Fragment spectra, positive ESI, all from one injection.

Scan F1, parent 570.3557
TALL [> 30 %]: 104.107 [C5H14NO+],184.074 [C5H15NO4P+]
MEDIUM [5–30 %]: 86.096 [C5H12N+],125.000 [C2H6O4P+],185.077
Result: lysophosphatidylcholine; LPC 22:5; C30H52NO7P; [M+H]+. The chain is known only by its carbons and double bonds. Elutes at 18.5 min.

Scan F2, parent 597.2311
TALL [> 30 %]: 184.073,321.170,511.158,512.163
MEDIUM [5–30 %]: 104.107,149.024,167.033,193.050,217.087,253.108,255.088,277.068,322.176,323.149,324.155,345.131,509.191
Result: Unassigned. Elutes at 17.4 min.

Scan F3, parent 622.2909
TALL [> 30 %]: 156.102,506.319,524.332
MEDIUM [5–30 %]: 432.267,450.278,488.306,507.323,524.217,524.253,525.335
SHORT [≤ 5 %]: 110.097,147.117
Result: No confident match or formula. Elutes at 18.1 min.

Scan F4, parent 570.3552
TALL [> 30 %]: 104.107 [C5H14NO+],184.074 [C5H15NO4P+]
MEDIUM [5–30 %]: 86.096 [C5H12N+],125.000 [C2H6O4P+]
SHORT [≤ 5 %]: 185.077
Result: [M+H]+ of LPC 22:5, C30H52NO7P (rule-based lipid annotation). Double-bond position and branching are not determined. Elutes at 18.2 min.

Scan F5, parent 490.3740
TALL [> 30 %]: 104.107 [C5H14NO+],490.374 [precursor]
MEDIUM [5–30 %]: 132.102 [C6H14NO2+]
SHORT [≤ 5 %]: 86.096 [C5H12N+],105.110
Result: Composition C26H52NO7+; not identified further. Estimated probability 0.99. Elutes at 17.8 min.

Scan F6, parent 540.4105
TALL [> 30 %]: 57.033 [C3H5O+],59.049 [C3H7O+],99.080 [C6H11O+],115.075 [C6H11O2+],157.122 [C9H17O2+]
MEDIUM [5–30 %]: 81.070 [C6H9+],97.064 [C6H9O+],101.097 [C6H13O+],104.107,117.091 [C6H13O2+]
Result: Likely formula C27H54O9 ([M+NH4]+, ion C27H58NO9+). Likely class: Organooxygen compounds. Estimated probability 0.90. Elutes at 17.8 min.
Structure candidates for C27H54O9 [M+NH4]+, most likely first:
- C=CCOCC(C)OCC(C)OCC(C)OCC(C)OCC(C)OCC(C)OCC(C)OCC(C)O (in silico): 19%
- C=CCOC(C)COC(C)COC(C)COC(C)COC(C)COC(C)COC(C)COC(C)CO (in silico): 3%
- something else: 78%

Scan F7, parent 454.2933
TALL [> 30 %]: 144.102 [C7H14NO2+],313.274 [C19H37O3+ (loss of C2H8NO4P)]
MEDIUM [5–30 %]: 57.070 [C4H9+],71.086 [C5H11+],81.070 [C6H9+],83.086 [C6H11+],85.101 [C6H13+],95.085 [C7H11+],97.101 [C7H13+],109.101 [C8H13+],113.060 [C6H9O2+],162.113 [C7H16NO3+],200.128 [C10H18NO3+],257.247 [C16H33O2+ (loss of C5H12NO5P)],282.279 [C18H36NO+ (loss of C3H9O6P)],367.285,410.363
SHORT [≤ 5 %]: 103.039 [C4H7O3+],123.117 [C9H15+],239.237 [C16H31O+]
Result: LPE 16:0, C21H44NO7P, [M+H]+; lysophosphatidylethanolamine by its class-specific fragments. Elutes at 18.0 min.

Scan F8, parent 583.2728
TALL [> 30 %]: 383.168 [C17H28NaO8+],583.274 [precursor]
MEDIUM [5–30 %]: 129.055 [C6H9O3+],201.113 [C10H17O4+],215.128 [C11H19O4+],369.153 [C16H26NaO8+],370.156,384.172,423.200 [C20H32NaO8+ (loss of C7H12O4)],437.215 [C21H34NaO8+ (loss of C6H10O4)]
SHORT [≤ 5 %]: 111.044 [C6H7O2+],143.071 [C7H11O3+],147.066 [C6H11O4+],161.081 [C7H13O4+],216.132,223.094 [C10H16NaO4+],424.203,438.219,455.226 [C21H36NaO9+ (loss of C6H8O3)]
Result: Likely formula C27H44O12 ([M+Na]+, ion C27H44NaO12+). Likely class: Carboxylic acids and derivatives. Estimated probability 0.99. Elutes at 17.3 min.

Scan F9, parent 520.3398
TALL [> 30 %]: 184.073 [C5H15NO4P+],236.149
MEDIUM [5–30 %]: 86.096 [C5H12N+],104.107 [C5H14NO+],144.102 [C7H14NO2+],502.354
Result: Level 3: LPC 18:2 | C26H50NO7P | [M+H]+. Double-bond position and branching are not determined. Elutes at 17.8 min.

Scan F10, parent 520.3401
TALL [> 30 %]: 184.074 [C5H15NO4P+]
MEDIUM [5–30 %]: 86.096 [C5H12N+],104.107 [C5H14NO+],125.000 [C2H6O4P+],236.150
Result: Lipid: LPC 18:2 (C26H50NO7P, [M+H]+). Elutes at 17.6 min.

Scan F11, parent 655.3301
TALL [> 30 %]: 215.128 [C11H19O4+],383.168 [C17H28NaO8+],441.210 [C20H34NaO9+],655.332 [precursor]
MEDIUM [5–30 %]: 129.055 [C6H9O3+],147.065 [C6H11O4+],161.081 [C7H13O4+],201.112 [C10H17O4+],273.170 [C14H25O5+],384.171,437.215 [C21H34NaO8+],442.213,495.257 [C24H40NaO9+ (loss of C7H12O4)],496.260,539.190
SHORT [≤ 5 %]: 183.101 [C10H15O3+],216.131,241.105 [C10H18NaO5+],295.151 [C14H24NaO5+],438.218,540.195,583.273 [C27H44NaO12+ (loss of C4H8O)]
Result: Likely formula C31H52O13 ([M+Na]+, ion C31H52NaO13+). Estimated probability 0.93. Elutes at 18.3 min.

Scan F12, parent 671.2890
TALL [> 30 %]: 195.063 [C8H12NaO4+],209.079 [C9H14NaO4+],281.100 [C12H18NaO6+],295.116 [C13H20NaO6+],299.110 [C12H20NaO7+],309.131 [C14H22NaO6+],381.152 [C17H26NaO8+],395.168 [C18H28NaO8+]
MEDIUM [5–30 %]: 213.074 [C8H14NaO5+],223.095 [C10H16NaO4+],227.090 [C9H16NaO5+],313.126 [C13H22NaO7+],367.138 [C16H24NaO8+],385.147 [C16H26NaO9+],399.163 [C17H28NaO9+],467.189 [C21H32NaO10+],471.184 [C20H32NaO11+],481.205 [C22H34NaO10+ (loss of C8H14O5)],485.199 [C21H34NaO11+ (loss of C9H14O4)],567.243
Result: Likely formula C30H48O15 ([M+Na]+, ion C30H48NaO15+). Likely class: Carboxylic acids and derivatives. Estimated probability 0.97. Elutes at 17.6 min.

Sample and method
Source given for the study: environmental samples
Mass spectrometer: Q Exactive
Preparation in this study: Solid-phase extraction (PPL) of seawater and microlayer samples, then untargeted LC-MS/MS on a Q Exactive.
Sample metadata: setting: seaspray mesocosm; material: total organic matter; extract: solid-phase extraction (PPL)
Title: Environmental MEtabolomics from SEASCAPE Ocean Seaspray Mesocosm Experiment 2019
